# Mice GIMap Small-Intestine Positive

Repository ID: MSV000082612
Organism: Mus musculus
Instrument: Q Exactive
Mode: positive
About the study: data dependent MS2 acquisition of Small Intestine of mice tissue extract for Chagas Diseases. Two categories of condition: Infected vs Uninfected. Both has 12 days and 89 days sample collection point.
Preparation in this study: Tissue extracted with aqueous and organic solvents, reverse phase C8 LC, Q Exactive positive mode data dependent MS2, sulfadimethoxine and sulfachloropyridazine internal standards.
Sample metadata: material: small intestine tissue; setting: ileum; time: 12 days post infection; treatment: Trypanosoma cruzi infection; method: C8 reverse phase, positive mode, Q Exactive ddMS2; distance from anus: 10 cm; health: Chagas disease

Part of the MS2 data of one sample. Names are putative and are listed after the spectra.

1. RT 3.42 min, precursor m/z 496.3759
57.0338		15 [C3H5O+]
57.0702		35 [C4H9+]
60.0811		18 [C3H10N+]
62.0603		99 [C2H8NO+]
69.0700		4 [C5H9+]
71.0731		6
71.0856		25 [C5H11+]
75.0441		46 [C3H7O2+]
81.0699		5 [C6H9+]
85.1012		14 [C6H13+]
86.0964		51 [C5H12N+]
97.1012		5 [C7H13+]
98.9842		54 [H4O4P+]
104.1070		100 [C5H14NO+]
124.0155		7 [C2H7NO3P+]
124.9999		28 [C2H6O4P+]
126.0219		23
142.0265		7 [C2H9NO4P+]
155.0108		9 [C3H8O5P+]
173.0204		8 [C3H10O6P+]
184.0734		96 [C5H15NO4P+]
335.2367		7
353.2490		5
355.3573		19 [C23H47O2+]
435.3245		4 [C23H48O5P+ loss of C2H7NO]
453.3336		46 [C23H50O6P+ loss of C2H5N]
478.2719		7
478.3707		5
2. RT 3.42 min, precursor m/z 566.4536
60.0810		12 [C3H10N+]
71.0730		4
86.0964		28 [C5H12N+]
98.9841		3
104.1069		100 [C5H14NO+]
124.9998		17 [C2H6O4P+]
184.0733		17 [C5H15NO4P+]
566.4539		23 [precursor]
3. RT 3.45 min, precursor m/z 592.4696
60.0810		12 [C3H10N+]
71.0730		5
86.0964		28 [C5H12N+]
98.9841		3
104.1069		100 [C5H14NO+]
124.9998		17 [C2H6O4P+]
184.0733		17 [C5H15NO4P+]
592.4697		19 [precursor]
4. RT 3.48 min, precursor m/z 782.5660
55.0545		9 [C4H7+]
56.0498		4 [C3H6N+]
57.0702		14 [C4H9+]
60.0810		6 [C3H10N+]
67.0543		12 [C5H7+]
69.0700		10 [C5H9+]
71.0730		16
71.0856		9 [C5H11+]
79.0542		3
81.0699		13 [C6H9+]
83.0855		8 [C6H11+]
85.1011		5 [C6H13+]
86.0964		83 [C5H12N+]
93.0699		4
95.0855		14 [C7H11+]
97.1012		4 [C7H13+]
98.9841		4
104.1069		3
107.0854		2
109.1012		6 [C8H13+]
121.1011		3
124.9998		23
146.9817		66 [C2H5NaO4P+]
184.0733		100
577.5187		5
599.5005		22 [C37H68NaO4+]
723.4918		9 [C39H73NaO8P+ loss of C3H9N]
782.5646		8 [precursor]
5. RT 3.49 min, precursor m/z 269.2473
55.0546		63 [C4H7+]
57.0702		61 [C4H9+]
67.0543		43 [C5H7+]
69.0700		100 [C5H9+]
71.0857		29 [C5H11+]
79.0542		35 [C6H7+]
81.0699		75 [C6H9+]
83.0855		69 [C6H11+]
93.0699		51 [C7H9+]
95.0855		56 [C7H11+]
97.0648		29 [C6H9O+]
97.1012		49 [C7H13+]
107.0855		43 [C8H11+]
109.1012		24 [C8H13+]
111.0805		17 [C7H11O+]
111.1168		16 [C8H15+]
121.1012		50 [C9H13+]
123.1170		19 [C9H15+]
129.0699		16
131.0855		16
135.1169		50 [C10H15+]
149.1325		35
157.1013		36
163.1480		19
171.1166		19
199.1488		15
219.2106		87 [C16H27+ loss of CH6O2]
237.2213		58 [C16H29O+ loss of CH4O]
6. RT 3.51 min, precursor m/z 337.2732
55.0545		39 [C4H7+]
57.0338		17
57.0701		14 [C4H9+]
67.0544		93 [C5H7+]
69.0701		44 [C5H9+]
79.0542		24 [C6H7+]
81.0699		81 [C6H9+]
83.0854		21 [C6H11+]
91.0541		16 [C7H7+]
93.0699		37 [C7H9+]
95.0855		70 [C7H11+]
97.1014		13 [C7H13+]
105.0699		16 [C8H9+]
107.0857		20 [C8H11+]
109.1014		23 [C8H13+]
119.0857		15 [C9H11+]
121.1014		22 [C9H13+]
123.1166		14 [C9H15+]
133.1012		16 [C10H13+]
135.1169		6 [C10H15+]
137.1324		6 [C10H17+]
145.1017		6 [C11H13+]
147.1166		10 [C11H15+]
149.1325		6 [C11H17+]
157.1009		10
161.1323		5 [C12H17+]
209.1326		21
337.2761		100 [precursor]
7. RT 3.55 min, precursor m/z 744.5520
55.0545		2
57.0702		5 [C4H9+]
59.0494		2
60.0810		6 [C3H10N+]
67.0543		7 [C5H7+]
69.0699		2
71.0730		3
71.0856		2
81.0699		8 [C6H9+]
86.0964		30 [C5H12N+]
95.0855		6 [C7H11+]
98.9841		4
104.1069		2
109.1010		2
124.9998		20 [C2H6O4P+]
184.0733		100 [C5H15NO4P+]
603.5344		15 [C39H71O4+]
8. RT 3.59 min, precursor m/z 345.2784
55.0546		11 [C4H7+]
57.0339		13 [C3H5O+]
57.0702		12 [C4H9+]
67.0544		29 [C5H7+]
69.0700		14 [C5H9+]
75.0441		11 [C3H7O2+]
79.0543		16 [C6H7+]
81.0698		30 [C6H9+]
91.0542		37 [C7H7+]
93.0547		9
93.0699		27 [C7H9+]
95.0855		34 [C7H11+]
105.0699		25 [C8H9+]
107.0854		17 [C8H11+]
109.1015		14 [C8H13+]
119.0855		24 [C9H11+]
121.1013		19 [C9H13+]
131.0854		17 [C10H11+]
133.1014		19 [C10H13+]
135.1170		12 [C10H15+]
145.1011		14 [C11H13+]
147.1175		12 [C11H15+]
159.1170		11 [C12H15+]
161.1325		10 [C12H17+]
175.1480		9 [C13H19+]
295.2434		12
313.2530		19 [C22H33O+ loss of CH4O]
345.2787		100 [precursor]
9. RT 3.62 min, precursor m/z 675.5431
60.0810		6 [C3H10N+]
71.0731		3
86.0964		31 [C5H12N+]
98.9842		3
104.1070		3
124.9999		22 [C2H6O4P+]
184.0734		100 [C5H15NO4P+]
10. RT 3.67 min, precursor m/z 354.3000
55.0546		13 [C4H7+]
56.0498		4 [C3H6N+]
57.0702		6 [C4H9+]
60.0446		11 [C2H6NO+]
67.0544		16 [C5H7+]
69.0700		20 [C5H9+]
70.0652		44 [C4H8N+]
79.0543		8 [C6H7+]
81.0699		26 [C6H9+]
82.0650		5 [C5H8N+]
83.0854		8 [C6H11+]
84.0443		9 [C4H6NO+]
84.0808		4 [C5H10N+]
93.0699		9 [C7H9+]
95.0855		25 [C7H11+]
107.0857		5 [C8H11+]
109.1012		10 [C8H13+]
121.1012		6 [C9H13+]
135.1168		4 [C10H15+]
140.1432		4 [C9H18N+]
168.1746		57 [C11H22N+]
180.1383		13 [C11H18NO+]
184.0731		8
212.1645		68 [C12H22NO2+]
240.1955		5 [C14H26NO2+]
280.2641		6 [C18H34NO+ loss of C3H6O2]
312.2890		11 [C19H38NO2+ loss of C2H2O]
354.3004		100 [precursor]
11. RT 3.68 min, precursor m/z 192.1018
56.0497		5 [C3H6N+]
64.9275		5
68.0496		6 [C4H6N+]
81.0449		5
91.0541		5 [C7H7+]
103.0543		10 [C8H7+ loss of C3H7NO2]
105.0699		21 [C8H9+ loss of C3H5NO2]
105.9538		9
107.0491		6 [C7H7O+ loss of C4H7NO]
109.0761		8
110.0713		17
111.0791		9
112.0868		8
118.0652		9 [C8H8N+ loss of C3H6O2]
120.0808		37 [C8H10N+ loss of C3H4O2]
123.9644		31
124.0870		5
129.0699		8 [C10H9+ loss of CH5NO2]
134.0712		5
146.0273		5
146.0601		31 [C9H8NO+ loss of C2H6O]
146.0964		100 [C10H12N+ loss of CH2O2]
146.9804		18
149.0822		8
150.1025		9
151.0978		16
175.0980		7
192.1018		18 [precursor]
12. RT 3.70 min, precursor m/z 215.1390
56.0498		5 [C3H6N+]
58.0654		5 [C3H8N+]
69.0700		5 [C5H9+]
70.0652		100 [C4H8N+]
72.0809		27 [C4H10N+]
81.0695		4 [C6H9+]
84.0808		17 [C5H10N+]
85.0397		4 [C3H5N2O+]
86.0601		5 [C4H8NO+]
86.0963		16 [C5H12N+]
95.0487		4 [C6H7O+]
95.0854		6 [C7H11+]
98.0602		5 [C5H8NO+]
98.0964		18 [C6H12N+]
116.0707		5 [C5H10NO2+ loss of C5H9NO]
120.0554		6
122.0714		4
135.0668		5
136.0745		5
136.0865		4
147.0660		4
169.0973		5 [C8H13N2O2+ loss of C2H6O]
169.1336		7 [C9H17N2O+ loss of CH2O2]
173.0815		10
174.0778		15
187.1232		15
188.0932		11
192.0191		44
13. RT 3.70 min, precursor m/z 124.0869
54.0342		3 [C3H4N+ loss of C3H6N2]
56.0498		3 [C3H6N+ loss of C3H4N2]
68.0497		1 [C4H6N+ loss of C2H4N2]
78.0339		1 [C5H4N+ loss of CH6N2]
80.0495		4 [C5H6N+ loss of CH4N2]
81.0448		6 [C4H5N2+ loss of C2H5N]
82.0651		1 [C5H8N+ loss of CH2N2]
83.0604		14 [C4H7N2+ loss of C2H3N]
96.0444		4
97.0397		1
97.0762		4 [C5H9N2+ loss of HCN]
107.0603		7 [C6H7N2+ loss of NH3]
124.0869		100 [precursor]
14. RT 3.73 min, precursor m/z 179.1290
56.0133		10
56.0499		6 [C3H6N+]
58.0654		7 [C3H8N+]
58.9954		5
68.0496		16 [C4H6N+]
69.0448		6 [C3H5N2+]
70.0651		6 [C4H8N+]
76.0216		18
83.0604		9 [C4H7N2+ loss of C5H8N2]
95.0604		36 [C5H7N2+ loss of C4H8N2]
96.0555		8 [C4H6N3+ loss of C5H9N]
97.0398		10
97.0761		11 [C5H9N2+ loss of C4H6N2]
109.0761		7 [C6H9N2+ loss of C3H6N2]
110.0714		15 [C5H8N3+ loss of C4H7N]
120.0555		10 [C6H6N3+ loss of C3H9N]
121.0761		8 [C7H9N2+ loss of C2H6N2]
124.0873		6 [C6H10N3+ loss of C3H5N]
136.0869		14 [C7H10N3+ loss of C2H5N]
137.0822		100 [C6H9N4+ loss of C3H6]
137.1078		5 [C8H13N2+ loss of CH2N2]
138.0665		7
138.1027		15 [C7H12N3+ loss of C2H3N]
155.9754		5
161.0829		7
162.1027		11 [C9H12N3+ loss of NH3]
164.0401		8
179.1297		30 [precursor]
15. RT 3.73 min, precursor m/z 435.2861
55.0545		3
57.0337		4 [C3H5O+]
57.0701		6 [C4H9+]
67.0543		5 [C5H7+]
69.0702		2
71.0856		3
81.0698		8 [C6H9+]
83.0855		4
95.0854		10 [C7H11+]
97.1009		2
98.9840		3
109.1011		4
112.9998		100 [CH6O4P+]
155.0103		3
169.0260		88 [C4H10O5P+]
183.0414		3
187.0361		3
16. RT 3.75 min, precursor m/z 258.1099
60.0810		6 [C3H10N+]
86.0964		16 [C5H12N+]
98.9840		2
104.1070		100 [C5H14NO+]
124.9999		20 [C2H6O4P+]
184.0734		9 [C5H15NO4P+ loss of C3H6O2]
258.1104		26 [precursor]
17. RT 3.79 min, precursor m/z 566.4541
60.0811		11 [C3H10N+]
71.0730		6
86.0964		28 [C5H12N+]
104.1070		100 [C5H14NO+]
124.9998		13 [C2H6O4P+]
184.0734		16 [C5H15NO4P+]
566.4539		27 [precursor]
18. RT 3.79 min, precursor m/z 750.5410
53.0389		9
55.0546		27
57.0338		14
57.0702		11
67.0544		74 [C5H7+]
69.0700		20
79.0542		56 [C6H7+]
81.0699		57 [C6H9+]
91.0542		82 [C7H7+]
93.0698		47 [C7H9+]
95.0855		45 [C7H11+]
97.0648		10 [C6H9O+]
105.0699		39 [C8H9+]
107.0855		19 [C8H11+]
109.1014		13 [C8H13+]
117.0698		17 [C9H9+]
119.0856		28 [C9H11+]
121.1012		14 [C9H13+]
129.0697		9
131.0855		17 [C10H11+]
133.1012		17 [C10H13+]
184.0736		15
203.1793		12 [C15H23+]
292.2994		10 [C20H38N+]
361.2737		100 [C23H37O3+]
364.2616		20 [C18H39NO4P+]
387.2894		71 [C25H39O3+]
390.2763		47 [C20H41NO4P+]
19. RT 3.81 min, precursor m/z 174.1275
56.0497		8 [C3H6N+]
68.0494		8 [C4H6N+]
70.0651		7 [C4H8N+]
72.0808		10 [C4H10N+]
84.0445		11
86.0964		54 [C5H12N+ loss of C7H4]
87.0551		9
87.0997		17
91.0544		9 [C7H7+ loss of C5H9N]
102.0546		6
111.0554		11
114.0546		6
115.0748		6
118.0650		19 [C8H8N+ loss of C4H8]
128.0705		9
128.1071		31
130.0649		6 [C9H8N+ loss of C3H8]
132.0554		6
132.0808		26 [C9H10N+ loss of C3H6]
132.1020		9
133.0628		8
144.0804		7 [C10H10N+ loss of C2H6]
145.0886		6 [C10H11N+•]
146.0602		21
146.0963		12 [C10H12N+ loss of C2H4]
147.0669		10
159.1038		10 [C11H13N+•]
174.1273		100 [precursor]
20. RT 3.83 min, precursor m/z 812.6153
60.0810		7 [C3H10N+]
71.0730		4
86.0964		34 [C5H12N+]
98.9842		4 [H4O4P+]
124.9999		23 [C2H6O4P+]
184.0734		100 [C5H15NO4P+]
185.0771		3

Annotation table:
1 (496.3759): Composition C25H55NO6P+; not identified further. Likely class: Glycerophospholipids.
2 (566.4536): Composition C30H65NO6P+; not identified further. Likely class: Glycerophospholipids. Confidence 1.00.
3 (592.4696): [M+H]+ of LPC O-24:1, C32H66NO6P. Confidence 0.95.
4 (782.5660): Composition C42H82NNaO8P+; not identified further. Likely class: Glycerophospholipids.
5 (269.2473): Composition C17H33O2+; not identified further. Likely class: Fatty Acyls. Confidence 1.00.
Chance of each structure for C17H34O3 [M+H-H2O]+: methyl 7-hydroxyhexadecanoate, CCCCCCCCCC(O)CCCCCC(=O)OC (0.07) | methyl 10-hydroxyhexadecanoate, CCCCCCC(O)CCCCCCCCC(=O)OC (0.07) | methyl 8-hydroxyhexadecanoate, CCCCCCCCC(O)CCCCCCC(=O)OC (0.06) | methyl 6-hydroxyhexadecanoate, CCCCCCCCCCC(O)CCCCC(=O)OC (0.05) | methyl 9-hydroxyhexadecanoate, CCCCCCCC(O)CCCCCCCC(=O)OC (0.03) | other (0.72)
6 (337.2732): Level 3: related to FA 18:3 methyl ester, with +C2H4O (+44.0262 Da). So [M+H]+ of C21H36O3. The link is tentative.
7 (744.5520): Composition C41H79NO8P+; not identified further. Confidence 0.99.
8 (345.2784): Composition C23H37O2+; not identified further. Confidence 1.00.
9 (675.5431): sphingomyelin; SM 32:1;O2; C37H75N2O6P; [M+H]+.
10 (354.3000): Composition C21H40NO3+; not identified further. Confidence 0.97.
11 (192.1018): Composition C11H14NO2+; not identified further.
12 (215.1390): Ion C10H19N2O3+, likely [M+H]+ of C10H18N2O3; structure open.
Chance of each structure for C10H18N2O3 [M+H]+: H-Pro-Val-OH, CC(C)C(NC(=O)C1CCCN1)C(=O)O (0.22) | other (0.78)
13 (124.0869): Composition C6H10N3+; not identified further.
14 (179.1290): Composition C9H15N4+; not identified further. Confidence 1.00.
15 (435.2861): Ion C22H44O6P+, likely [M+H]+ of C22H43O6P; structure open.
Chance of each structure for C22H43O6P [M+H]+: CCCCCCCCC=CCCCCCCC=COCC(O)COP(=O)(O)OC (in silico) (0.15) | other (0.85)
16 (258.1099): Composition C8H21NO6P+; not identified further. Likely class: Glycerophospholipids. Confidence 1.00.
17 (566.4541): Composition C30H65NO6P+; not identified further. Likely class: Glycerophospholipids. Confidence 1.00.
18 (750.5410): Tentative: PE O-38:6 (C43H76NO7P, [M+H]+). Only the total of carbons and double bonds is known. Compound class: ether phosphatidylethanolamine.
19 (174.1275): Composition C12H16N+; not identified further.
20 (812.6153): Lipid: PC 38:3 (C46H86NO8P, [M+H]+).
